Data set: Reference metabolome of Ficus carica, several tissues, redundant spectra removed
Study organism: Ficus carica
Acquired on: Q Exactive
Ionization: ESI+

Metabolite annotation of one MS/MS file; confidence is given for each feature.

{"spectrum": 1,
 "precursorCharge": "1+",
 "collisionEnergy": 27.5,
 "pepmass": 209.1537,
 "peaks": [[53.0395,2],[55.0187,5,"C3H3O+"],[55.0551,27,"C4H7+"],[57.0707,4],[67.0551,14,"C5H7+"],[69.0707,3],[79.0549,12,"C6H7+"],[81.0706,19,"C6H9+"],[83.0498,100,"C5H7O+"],[83.0862,4,"C6H11+"],[85.0654,2],[91.0549,6,"C7H7+"],[93.0705,24,"C7H9+"],[95.0497,3],[95.0861,16,"C7H11+"],[97.0653,2],[97.1018,2],[105.0702,3],[107.0860,17,"C8H11+"],[109.0652,2],[109.1016,6,"C8H13+"],[111.0808,9,"C7H11O+ (loss of C6H10O)"],[119.0855,2],[121.0654,2],[121.1015,10,"C9H13+ (loss of C4H8O2)"],[131.0857,4],[133.1013,2],[135.0806,3],[135.1170,2],[149.0962,3],[149.1327,9,"C11H17+ (loss of C2H4O2)"],[153.0909,2],[163.1483,7,"C12H19+ (loss of CH2O2)"],[173.1329,4],[191.1430,5,"C13H19O+ (loss of H2O)"],[209.1535,11,"C13H21O2+ precursor"]]}
ID: Composition C13H21O2+; not identified further. Confidence 1.00.

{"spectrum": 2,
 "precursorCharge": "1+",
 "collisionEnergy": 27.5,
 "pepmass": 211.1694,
 "peaks": [[55.0551,16,"C4H7+"],[57.0343,11,"C3H5O+"],[67.0551,25,"C5H7+"],[69.0343,56,"C4H5O+"],[69.0707,18,"C5H9+"],[71.0500,10,"C4H7O+"],[79.0550,13,"C6H7+"],[81.0706,25,"C6H9+"],[83.0498,14,"C5H7O+"],[85.0291,24,"C4H5O2+"],[91.0548,13,"C7H7+"],[93.0705,22,"C7H9+"],[95.0498,14,"C6H7O+"],[95.0861,43,"C7H11+"],[105.0705,16,"C8H9+"],[107.0860,19,"C8H11+"],[109.0652,9,"C7H9O+"],[109.1016,37,"C8H13+"],[111.0810,12,"C7H11O+"],[119.0859,23],[121.1015,26,"C9H13+ (loss of C4H10O2)"],[123.0444,9],[123.0809,9,"C8H11O+ (loss of C5H12O)"],[125.0963,100,"C8H13O+ (loss of C5H10O)"],[133.1013,14,"C10H13+ (loss of C3H10O2)"],[135.1171,13,"C10H15+ (loss of C3H8O2)"],[137.0961,17,"C9H13O+ (loss of C4H10O)"],[149.1327,9,"C11H17+ (loss of C2H6O2)"],[151.0758,9],[155.0493,23],[155.1070,21,"C9H15O2+ (loss of C4H8)"],[175.1482,13,"C13H19+ (loss of 2 H2O)"],[179.0703,16],[183.0444,12],[193.1591,18,"C13H21O+ (loss of H2O)"],[211.1695,32,"C13H23O2+ precursor"]]}
ID: Composition C13H23O2+; not identified further. Confidence 1.00.

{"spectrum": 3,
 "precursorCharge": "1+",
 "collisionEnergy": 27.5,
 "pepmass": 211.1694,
 "peaks": [[55.0551,16,"C4H7+"],[57.0343,11,"C3H5O+"],[67.0551,25,"C5H7+"],[69.0343,56,"C4H5O+"],[69.0707,18,"C5H9+"],[71.0500,10,"C4H7O+"],[79.0550,13,"C6H7+"],[81.0706,25,"C6H9+"],[83.0498,14,"C5H7O+"],[85.0291,24,"C4H5O2+"],[91.0548,13,"C7H7+"],[93.0705,22,"C7H9+"],[95.0498,14,"C6H7O+"],[95.0861,43,"C7H11+"],[105.0705,16,"C8H9+"],[107.0860,19,"C8H11+"],[109.0652,9,"C7H9O+"],[109.1016,37,"C8H13+"],[111.0810,12,"C7H11O+"],[119.0859,23],[121.1015,26,"C9H13+ (loss of C4H10O2)"],[123.0444,9],[123.0809,9,"C8H11O+ (loss of C5H12O)"],[125.0963,100,"C8H13O+ (loss of C5H10O)"],[133.1013,14,"C10H13+ (loss of C3H10O2)"],[135.1171,13,"C10H15+ (loss of C3H8O2)"],[137.0961,17,"C9H13O+ (loss of C4H10O)"],[149.1327,9,"C11H17+ (loss of C2H6O2)"],[151.0758,9],[155.0493,23],[155.1070,21,"C9H15O2+ (loss of C4H8)"],[175.1482,13,"C13H19+ (loss of 2 H2O)"],[179.0703,16],[183.0444,12],[193.1591,18,"C13H21O+ (loss of H2O)"],[211.1695,32,"C13H23O2+ precursor"]]}
ID: Composition C13H23O2+; not identified further. Confidence 1.00.

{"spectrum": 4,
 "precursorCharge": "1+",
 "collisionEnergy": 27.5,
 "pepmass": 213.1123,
 "peaks": [[55.0551,3],[69.0343,3],[79.0550,14,"C6H7+"],[81.0343,3],[81.0706,5,"C6H9+"],[83.0498,3],[91.0549,26,"C7H7+"],[93.0705,28,"C7H9+"],[95.0497,3],[105.0704,40,"C8H9+"],[107.0498,3],[107.0860,62,"C8H11+"],[109.0653,3],[111.0809,4,"C7H11O+"],[116.0623,3],[117.0703,3],[119.0859,100,"C9H11+ (loss of C2H6O4)"],[121.0651,3],[121.1015,28,"C9H13+ (loss of C2H4O4)"],[123.0809,4],[125.0598,3],[129.0701,4,"C10H9+ (loss of CH8O4)"],[131.0858,38,"C10H11+ (loss of CH6O4)"],[133.0651,4,"C9H9O+ (loss of C2H8O3)"],[133.1013,7,"C10H13+ (loss of CH4O4)"],[135.0804,5,"C9H11O+ (loss of C2H6O3)"],[147.0806,44,"C10H11O+ (loss of CH6O3)"],[149.0963,40,"C10H13O+ (loss of CH2O2 + H2O)"],[151.1120,3],[153.0549,6,"C8H9O3+ (loss of C3H8O)"],[159.0807,10,"C11H11O+ (loss of 3 H2O)"],[165.0912,32,"C10H13O2+ (loss of CH4O2)"],[167.1067,9,"C10H15O2+ (loss of CH2O2)"],[177.0912,32,"C11H13O2+ (loss of 2 H2O)"],[195.1019,31,"C11H15O3+ (loss of H2O)"],[213.1121,24,"C11H17O4+ precursor"]]}
ID: C11H17O4+; most likely C11H16O4 as [M+H]+. No structure assigned. Confidence 0.90.

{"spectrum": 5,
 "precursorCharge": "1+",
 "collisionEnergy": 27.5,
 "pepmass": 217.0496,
 "peaks": [[115.0546,4,"C9H7+"],[117.0702,1],[118.0416,2],[131.0495,2,"C9H7O+ (loss of C3H2O3)"],[146.0364,3],[161.0601,2,"C10H9O2+ (loss of C2O2)"],[173.0600,3,"C11H9O2+ (loss of CO2)"],[174.0314,16,"C10H6O3+•"],[202.0262,80,"C11H6O4+•"],[217.0497,100,"C12H9O4+ precursor"]]}
ID: Neutral formula C12H8O4 ([M+H]+); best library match Bergapten, SMILES COc1c2ccoc2cc2oc(=O)ccc12. Could also be Isobergaptene (COc1cc2occc2c2oc(=O)ccc12). Compound class: Phenylpropanoids and polyketides > Coumarins and derivatives.

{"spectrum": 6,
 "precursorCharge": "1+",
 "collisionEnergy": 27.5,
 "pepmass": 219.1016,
 "peaks": [[91.0548,16,"C7H7+"],[105.0704,7,"C8H9+"],[115.0545,12,"C9H7+"],[116.0624,5],[117.0703,6,"C9H9+"],[119.0859,7,"C9H11+"],[128.0620,11,"C10H8+•"],[129.0702,45,"C10H9+ (loss of C3H6O3)"],[131.0495,11,"C9H7O+ (loss of C4H8O2)"],[131.0858,44,"C10H11+ (loss of C3H4O3)"],[133.1015,5,"C10H13+ (loss of C3H2O3)"],[137.0597,5,"C8H9O2+ (loss of C5H6O)"],[141.0700,36,"C11H9+ (loss of C2H6O3)"],[143.0858,5,"C11H11+ (loss of C2H4O3)"],[144.0575,7],[145.0651,8,"C10H9O+ (loss of C3H6O2)"],[146.0729,6],[157.0649,23,"C11H9O+ (loss of C2H6O2)"],[158.0729,22,"C11H10O+•"],[159.0441,5,"C10H7O2+ (loss of C3H8O)"],[159.0807,29,"C11H11O+ (loss of C2H4O2)"],[159.1167,5],[160.0518,6],[161.0963,6,"C11H13O+ (loss of C2H2O2)"],[169.0649,16,"C12H9O+ (loss of CH6O2)"],[170.0722,5],[173.0597,6,"C11H9O2+ (loss of C2H6O)"],[174.0678,81,"C11H10O2+•"],[175.0757,14,"C11H11O2+ (loss of C2H4O)"],[186.0677,19,"C12H10O2+•"],[189.0912,100,"C12H13O2+ (loss of CH2O)"],[191.1059,7],[201.0911,40,"C13H13O2+ (loss of H2O)"],[201.1631,5],[203.1427,6],[219.1017,98,"C13H15O3+ precursor"]]}
ID: Composition C13H15O3+; not identified further. Confidence 1.00.

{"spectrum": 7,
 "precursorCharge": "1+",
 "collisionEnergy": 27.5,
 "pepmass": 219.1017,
 "peaks": [[81.0704,4,"C6H9+"],[91.0547,14,"C7H7+"],[93.0704,4,"C7H9+"],[103.0546,5,"C8H7+"],[105.0704,8,"C8H9+"],[115.0546,13,"C9H7+"],[116.0622,4],[128.0620,11,"C10H8+•"],[129.0701,45,"C10H9+ (loss of C3H6O3)"],[131.0492,9,"C9H7O+ (loss of C4H8O2)"],[131.0857,43,"C10H11+ (loss of C3H4O3)"],[133.1014,5,"C10H13+ (loss of C3H2O3)"],[137.0596,4,"C8H9O2+ (loss of C5H6O)"],[141.0700,38,"C11H9+ (loss of C2H6O3)"],[144.0571,5],[145.0651,9,"C10H9O+ (loss of C3H6O2)"],[145.1012,6,"C11H13+ (loss of C2H2O3)"],[146.0726,6],[151.0390,9,"C8H7O3+ (loss of C5H8)"],[157.0649,22,"C11H9O+ (loss of C2H6O2)"],[158.0728,25,"C11H10O+•"],[159.0806,29,"C11H11O+ (loss of C2H4O2)"],[159.1165,5],[160.0523,6],[169.0647,17,"C12H9O+ (loss of CH6O2)"],[170.0728,9],[173.0601,6,"C11H9O2+ (loss of C2H6O)"],[174.0677,83,"C11H10O2+•"],[175.0751,12,"C11H11O2+ (loss of C2H4O)"],[176.1439,6],[186.0676,20,"C12H10O2+•"],[189.0911,100,"C12H13O2+ (loss of CH2O)"],[191.1064,8,"C12H15O2+ (loss of CO)"],[201.0910,45,"C13H13O2+ (loss of H2O)"],[203.1435,5],[219.1016,99,"C13H15O3+ precursor"]]}
ID: Composition C13H15O3+; not identified further. Confidence 1.00.

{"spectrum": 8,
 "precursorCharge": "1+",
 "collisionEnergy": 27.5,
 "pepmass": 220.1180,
 "peaks": [[57.0708,8,"C4H9+"],[59.0501,5,"C3H7O+"],[67.0551,5,"C5H7+"],[69.0707,5,"C5H9+"],[69.9820,4],[70.0296,9,"C3H4NO+"],[70.0659,3],[72.0452,19,"C3H6NO+"],[72.0816,3],[73.0293,4,"C3H5O2+"],[74.0244,5,"C2H4NO2+"],[85.0655,13,"C5H9O+"],[86.0972,2,"C5H12N+"],[87.0447,5],[90.0556,100,"C3H8NO2+"],[95.0497,9,"C6H7O+"],[98.0242,18,"C4H4NO2+"],[98.0605,8],[98.9760,3],[99.0810,6,"C6H11O+"],[103.0759,9,"C5H11O2+"],[113.0601,3,"C6H9O2+"],[116.0346,12,"C4H6NO3+"],[122.0272,7],[124.0759,18,"C7H10NO+ (loss of C2H8O4)"],[140.1070,5],[142.0863,8,"C7H12NO2+ (loss of C2H6O3)"],[155.0468,3],[156.1018,3,"C8H14NO2+ (loss of CH2O2 + H2O)"],[158.1178,28],[166.0864,2,"C9H12NO2+ (loss of 3 H2O)"],[174.1124,4,"C8H16NO3+ (loss of CH2O2)"],[184.0970,20,"C9H14NO3+ (loss of 2 H2O)"],[202.1075,30,"C9H16NO4+ (loss of H2O)"],[205.1589,8],[220.1180,30,"C9H18NO5+ precursor"]]}
ID: Formula C9H17NO5, ion [M+H]+. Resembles pantothenic acid (O=C(O)CCNC(=O)C(O)C(C)(C)CO) but not peak for peak; possibly an isomer. Belongs to Organooxygen compounds.

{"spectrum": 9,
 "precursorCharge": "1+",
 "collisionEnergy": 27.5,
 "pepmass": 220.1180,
 "peaks": [[55.0550,1],[57.0708,7,"C4H9+"],[59.0501,5,"C3H7O+"],[67.0551,5,"C5H7+"],[69.0708,5,"C5H9+"],[70.0296,8,"C3H4NO+"],[72.0452,15,"C3H6NO+"],[72.0814,1],[73.0292,4,"C3H5O2+"],[74.0245,2,"C2H4NO2+"],[81.0709,1],[83.0499,2,"C5H7O+"],[85.0655,11,"C5H9O+"],[86.0971,2,"C5H12N+"],[87.0813,1,"C5H11O+"],[90.0556,100,"C3H8NO2+"],[95.0499,8,"C6H7O+"],[96.0814,2,"C6H10N+"],[98.0243,19,"C4H4NO2+"],[99.0811,1,"C6H11O+"],[100.0398,3,"C4H6NO2+"],[103.0760,7,"C5H11O2+ (piece *C(O)C(C)(C)CO)"],[112.0763,1,"C6H10NO+"],[113.0599,3,"C6H9O2+"],[116.0346,14,"C4H6NO3+ (piece *C(=O)NCCC(=O)O)"],[124.0759,17,"C7H10NO+ (loss of C2H8O4)"],[131.0706,1,"C6H11O3+ (piece *C(=O)C(O)C(C)(C)CO)"],[142.0866,8,"C7H12NO2+ (loss of C2H6O3)"],[158.1177,3],[160.0969,2,"C7H14NO3+ (piece *CNC(=O)C(O)C(C)(C)CO)"],[166.0865,2,"C9H12NO2+ (loss of 3 H2O)"],[174.1127,3,"C8H16NO3+ (loss of CH2O2)"],[184.0972,18,"C9H14NO3+ (loss of 2 H2O)"],[202.1076,27,"C9H16NO4+ (loss of H2O)"],[205.1596,2],[220.1181,25,"C9H18NO5+ precursor"]]}
ID: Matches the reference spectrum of pantothenic acid. Formula C9H17NO5, ion [M+H]+, structure CC(C)(CO)C(O)C(=O)NCCC(=O)O. Class: Organic oxygen compounds / Organooxygen compounds.

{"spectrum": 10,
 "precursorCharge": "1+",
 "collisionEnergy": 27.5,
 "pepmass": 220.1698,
 "peaks": [[118.0655,10,"C8H8N+"],[120.0812,1],[132.0810,3,"C9H10N+ (loss of C5H12O)"],[133.0888,1],[134.0964,1],[146.0963,3,"C10H12N+ (loss of C4H10O)"],[160.1124,1],[162.0915,6,"C10H12NO+ (loss of C4H10)"],[176.1077,4,"C11H14NO+ (loss of C3H8)"],[176.1435,29,"C12H18N+ (loss of C2H4O)"],[177.1151,1],[177.1470,1],[190.1226,3,"C12H16NO+ (loss of C2H6)"],[202.1583,1],[205.1591,1],[220.1696,100,"C14H22NO+ precursor"]]}
ID: C14H22NO+; most likely C14H21NO as [M+H]+. No structure assigned. Confidence 0.98.
Ranked candidates for C14H21NO [M+H]+: 0.14 4-(4-butylphenyl)morpholine, CCCCc1ccc(N2CCOCC2)cc1 | 0.05 4-[4-(2-methylpropyl)phenyl]morpholine, CC(C)Cc1ccc(N2CCOCC2)cc1 | 0.04 4-[3-(2-methylpropyl)phenyl]morpholine, CC(C)Cc1cccc(N2CCOCC2)c1 | 0.77 not listed

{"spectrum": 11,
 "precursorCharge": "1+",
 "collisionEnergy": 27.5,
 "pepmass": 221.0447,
 "peaks": [[53.0395,3],[55.0551,4],[67.0551,5],[68.9979,4],[69.0708,3],[79.0549,5],[81.0706,8],[91.0548,64,"C7H7+"],[93.0705,9],[95.0498,5],[95.0861,8],[103.0547,63,"C8H7+"],[105.0703,12,"C8H9+"],[107.0495,4],[107.0862,6],[109.1018,5],[119.0495,24,"C8H7O+"],[119.0858,13],[121.1015,7],[131.0492,8,"C9H7O+ (loss of C2H2O4)"],[133.1015,7],[135.0803,4],[135.1169,3],[147.0441,69,"C9H7O2+ (loss of C2H2O3)"],[147.1169,5],[151.0391,6,"C8H7O3+ (loss of C3H2O2)"],[161.0961,4],[161.1327,13],[175.0392,100,"C10H7O3+ (loss of CH2O2)"],[175.1483,4],[177.0912,19],[177.1470,3],[179.0341,16,"C9H7O4+ (loss of C2H2O)"],[203.0340,77,"C11H7O4+ (loss of H2O)"],[203.1433,4],[221.0442,14,"C11H9O5+ precursor"]]}
ID: Composition C11H9O5+; not identified further. Confidence 1.00.

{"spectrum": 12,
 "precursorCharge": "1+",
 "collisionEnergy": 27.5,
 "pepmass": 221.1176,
 "peaks": [[55.0551,1],[67.0551,2],[69.0708,1],[79.0549,2],[81.0707,3],[91.0548,6,"C7H7+"],[93.0705,3],[95.0497,1],[95.0862,3],[103.0548,4,"C8H7+"],[105.0704,4,"C8H9+"],[107.0860,3],[109.1017,2],[117.0703,6,"C9H9+"],[119.0496,2],[119.0859,4,"C9H11+"],[121.0649,1],[121.1016,3],[133.0649,1],[133.1015,3],[135.0808,2],[135.1170,1],[143.0856,2],[147.0442,4,"C9H7O2+ (loss of C4H10O)"],[147.1170,2],[161.0597,2],[161.1327,2],[162.0677,5],[175.0394,6],[175.0755,3],[175.1482,1],[177.0912,100,"C11H13O2+ (loss of C2H4O)"],[177.1461,2],[178.0946,1],[203.0340,5],[203.1432,1]]}
ID: Composition C13H17O3+; not identified further. Confidence 1.00.
Ranked candidates: 0.17 COc1cc(CCC=O)cc2c1OC(C)C2 as [M+H]+ | 0.06 2-methoxy-6-(oxiran-2-ylmethyl)-4-prop-2-enylphenol, C=CCc1cc(CC2CO2)c(O)c(OC)c1 as [M+H]+ | 0.05 3-(2-hydroxy-3-methoxy-5-prop-2-enylphenyl)propane-1,2-diol, C=CCc1cc(CC(O)CO)c(O)c(OC)c1 as [M+H-H2O]+ | 0.72 not listed

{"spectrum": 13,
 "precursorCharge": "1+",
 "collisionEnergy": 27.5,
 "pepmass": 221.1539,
 "peaks": [[55.0552,45,"C4H7+"],[67.0551,39,"C5H7+"],[69.0344,56,"C4H5O+"],[69.0708,30,"C5H9+"],[79.0550,54,"C6H7+"],[81.0706,94,"C6H9+"],[83.0498,30,"C5H7O+"],[91.0548,44,"C7H7+"],[93.0705,46,"C7H9+"],[95.0862,53,"C7H11+"],[97.0652,20,"C6H9O+"],[105.0704,64,"C8H9+"],[107.0860,42,"C8H11+"],[109.0653,35,"C7H9O+"],[109.1017,44,"C8H13+"],[111.0810,29,"C7H11O+"],[119.0859,72,"C9H11+"],[121.1015,52,"C9H13+"],[123.0808,39,"C8H11O+ (loss of C6H10O)"],[133.1013,40,"C10H13+ (loss of C4H8O2)"],[137.0599,44,"C8H9O2+ (loss of C6H12)"],[137.0963,30,"C9H13O+ (loss of C5H8O)"],[143.0857,18,"C11H11+ (loss of C3H10O2)"],[147.0807,18,"C10H11O+ (loss of C4H10O)"],[147.1170,28,"C11H15+ (loss of C3H6O2)"],[151.0758,19,"C9H11O2+ (loss of C5H10)"],[161.0599,19],[161.1327,51,"C12H17+ (loss of C2H4O2)"],[163.1118,21,"C11H15O+ (loss of C3H6O)"],[175.0753,32],[175.1487,23,"C13H19+ (loss of CH2O2)"],[177.0911,37,"C11H13O2+ (loss of C3H8)"],[177.1468,35],[203.1071,39],[203.1431,25,"C14H19O+ (loss of H2O)"],[221.1535,100,"C14H21O2+ precursor"]]}
ID: Composition C14H21O2+; not identified further. Confidence 1.00.

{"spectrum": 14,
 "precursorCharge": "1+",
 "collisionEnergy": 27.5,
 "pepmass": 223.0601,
 "peaks": [[53.0394,2],[55.0187,15,"C3H3O+"],[55.0551,2],[67.0550,2],[68.9979,3],[69.0708,2],[77.0395,1],[79.0550,6,"C6H7+"],[81.0705,4],[83.0863,2],[85.0655,1],[91.0550,6,"C7H7+"],[93.0705,12,"C7H9+"],[95.0498,2],[95.0860,5],[103.0548,6,"C8H7+"],[105.0705,2],[107.0495,6,"C7H7O+"],[107.0860,5,"C8H11+"],[109.1015,4],[121.0651,36,"C8H9O+"],[121.1016,2],[123.1168,2],[131.0492,7,"C9H7O+ (loss of C2H4O4)"],[135.0445,5,"C8H7O2+ (loss of C3H4O3)"],[135.0806,1],[149.0599,70,"C9H9O2+ (loss of C2H2O3)"],[149.1325,1],[163.0391,33,"C9H7O3+ (loss of C2H4O2)"],[177.0547,100,"C10H9O3+ (loss of CH2O2)"],[178.0589,2],[205.0497,61,"C11H9O4+ (loss of H2O)"],[205.1224,1],[205.1936,1],[206.0523,2],[223.0598,17,"C11H11O5+ precursor"]]}
ID: C11H11O5+; most likely C11H10O5 as [M+H]+. No structure assigned. Confidence 0.84.

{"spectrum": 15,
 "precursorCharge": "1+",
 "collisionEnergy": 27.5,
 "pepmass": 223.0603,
 "peaks": [[55.0552,4,"C4H7+"],[70.0660,4],[72.0816,18],[79.0550,4],[81.0704,2],[84.0815,4],[86.0972,3],[91.0548,8,"C7H7+"],[93.0706,5,"C7H9+"],[103.0548,7,"C8H7+"],[105.0705,5,"C8H9+"],[107.0496,2],[118.0654,5],[119.0491,2],[120.0811,21],[121.0652,10,"C8H9O+"],[123.0445,2],[131.0494,12,"C9H7O+ (loss of C2H4O4)"],[133.0651,4],[136.0759,8],[147.0442,4],[148.0521,5],[149.0238,5,"C8H5O3+ (loss of C3H6O2)"],[149.0599,12,"C9H9O2+ (loss of C2H2O3)"],[149.0961,2],[151.0397,2],[159.0440,2],[163.0388,3],[165.0546,2],[176.0470,21,"C10H8O3+•"],[177.0549,30,"C10H9O3+ (loss of CH2O2)"],[179.0536,2],[182.0814,2],[205.0498,100,"C11H9O4+ (loss of H2O)"],[206.0531,2],[223.0602,16,"C11H11O5+ precursor"]]}
ID: C11H11O5+ fits the precursor and fragments; [M+H]+ of C11H10O5. Structure not assigned.

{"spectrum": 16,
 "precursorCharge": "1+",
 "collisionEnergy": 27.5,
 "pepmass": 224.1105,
 "peaks": [[55.0551,1],[60.0815,1],[67.0551,1],[83.0499,1],[84.0813,2,"C5H10N+"],[91.0549,1],[93.0702,1],[95.0497,1],[105.0699,1],[107.0862,1],[119.0494,1],[119.0860,1],[121.0651,1],[123.0445,1],[129.1026,1],[136.0759,1],[147.0438,1],[152.0529,3,"C8H10NS+ (loss of C4H8O)"],[153.0243,8,"C7H7NOS+•"],[165.0549,1],[166.0325,1],[175.0391,1],[178.0864,1],[180.0479,15,"C9H10NOS+ (loss of C3H8)"],[181.0556,42,"C9H11NOS+•"],[182.0627,1],[182.0803,1],[206.1002,1],[207.0656,1],[207.1376,1],[224.1104,100,"C12H18NOS+ precursor"]]}
ID: Level 4: C12H17NOS | [M+H]+.

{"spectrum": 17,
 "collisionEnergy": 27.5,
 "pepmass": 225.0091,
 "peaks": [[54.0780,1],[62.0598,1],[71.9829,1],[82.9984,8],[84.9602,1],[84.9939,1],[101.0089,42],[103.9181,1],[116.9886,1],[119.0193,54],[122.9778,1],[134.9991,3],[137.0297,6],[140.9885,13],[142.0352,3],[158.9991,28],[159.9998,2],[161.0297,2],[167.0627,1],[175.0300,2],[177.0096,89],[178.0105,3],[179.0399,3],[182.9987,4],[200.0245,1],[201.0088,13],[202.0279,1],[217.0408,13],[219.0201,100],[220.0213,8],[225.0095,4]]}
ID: Unassigned.

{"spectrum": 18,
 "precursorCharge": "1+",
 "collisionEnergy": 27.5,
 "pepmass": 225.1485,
 "peaks": [[55.0551,5,"C4H7+"],[67.0551,8,"C5H7+"],[69.0344,5,"C4H5O+"],[69.0705,4,"C5H9+"],[71.0500,15,"C4H7O+"],[79.0550,9,"C6H7+"],[81.0706,8,"C6H9+"],[83.0497,3,"C5H7O+"],[91.0549,11,"C7H7+"],[93.0705,17,"C7H9+"],[95.0860,6,"C7H11+"],[97.0654,4,"C6H9O+"],[105.0704,17,"C8H9+"],[107.0859,9,"C8H11+"],[109.0652,5,"C7H9O+"],[109.1016,16,"C8H13+"],[111.0806,3,"C7H11O+"],[119.0859,14,"C9H11+"],[121.1015,42,"C9H13+"],[123.0808,6,"C8H11O+"],[125.0964,4,"C8H13O+"],[131.0854,4,"C10H11+ (loss of C3H10O3)"],[133.1012,6,"C10H13+ (loss of C3H8O3)"],[135.1170,4,"C10H15+ (loss of C3H6O3)"],[137.0963,25,"C9H13O+ (loss of C4H8O2)"],[147.0806,4],[147.1169,11,"C11H15+ (loss of C2H6O3)"],[149.0963,100,"C10H13O+ (loss of C3H8O2)"],[156.0931,3],[161.1327,11,"C12H17+ (loss of CH2O2 + H2O)"],[165.1273,4],[171.1165,6],[174.1043,6],[189.1277,19,"C13H17O+ (loss of 2 H2O)"],[207.1377,7,"C13H19O2+ (loss of H2O)"],[225.1483,4,"C13H21O3+ precursor"]]}
ID: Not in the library, but it fragments like FA 18:4;O offset by -68.0626 = -C5H8. 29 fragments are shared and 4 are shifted. Formula C13H20O3, [M+H]+. The formula is firmer than the structure.
